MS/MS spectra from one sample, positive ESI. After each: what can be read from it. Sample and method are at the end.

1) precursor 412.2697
93.0700=62 <C7H9+>
95.0857=69 <C7H11+>
99.0441=81 <C5H7O2+>
107.0857=77 <C8H11+>
109.0650=61 <C7H9O+>
123.0806=62
165.0913=65
167.1069=81 <C10H15O2+>
183.1019=100 <C10H15O3+>
377.2321=83 <C22H33O5+>
Assignment: Composition C22H38NO6+; not identified further. Observed at 9.6 min.

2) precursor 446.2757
93.0700=45 <C7H9+>
95.0492=47 <C6H7O+>
99.0441=96 <C5H7O2+>
109.0649=50 <C7H9O+>
111.0805=61 <C7H11O+>
123.0805=44
165.0911=71
183.1017=86 <C10H15O3+>
207.1382=96 <C13H19O2+>
225.1485=100 <C13H21O3+>
Assignment: Likely formula C22H36O8 ([M+NH4]+, ion C22H40NO8+). Observed at 9.6 min.

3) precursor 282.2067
96.0808=28 <C6H10N+>
98.0965=9 <C6H12N+>
109.1012=10 <C8H13+>
114.0914=14 <C6H12NO+>
119.0856=10 <C9H11+>
126.0914=10 <C7H12NO+>
137.0962=64 <C9H13O+>
247.1698=9 <C16H23O2+>
250.1803=100 <C15H24NO2+>
282.2077=12 <precursor>
Assignment: Composition C16H28NO3+; not identified further. Observed at 9.7 min.

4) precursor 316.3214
85.0650=1
85.1014=2 <C6H13+>
88.0758=11
95.0855=1 <C7H11+>
99.0442=1
106.0863=23
121.1014=1
183.1016=1
298.3105=1 <C19H40NO+>
316.3217=100 <precursor>
Assignment: Composition C19H42NO2+; not identified further. Observed at 9.7 min.

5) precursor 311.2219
93.0700=21 <C7H9+>
97.0649=42 <C6H9O+>
109.1013=94 <C8H13+>
111.0805=62 <C7H11O+>
139.0755=95
149.1327=25 <C11H17+>
157.0861=100 <C8H13O3+>
173.1176=27 <C9H17O3+>
275.2008=37 <C18H27O2+>
293.2111=47 <C18H29O3+>
Assignment: Composition C18H31O4+; not identified further. Observed at 9.7 min.

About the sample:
Source given for the study: environmental samples
MS platform: Q Exactive
Study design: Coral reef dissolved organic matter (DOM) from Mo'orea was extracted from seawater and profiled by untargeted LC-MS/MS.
Setting: coral reef, Mo'orea
Material: seawater DOM (PPL extract)
Method: Q Exactive LC-MS/MS, PPL extract
Study: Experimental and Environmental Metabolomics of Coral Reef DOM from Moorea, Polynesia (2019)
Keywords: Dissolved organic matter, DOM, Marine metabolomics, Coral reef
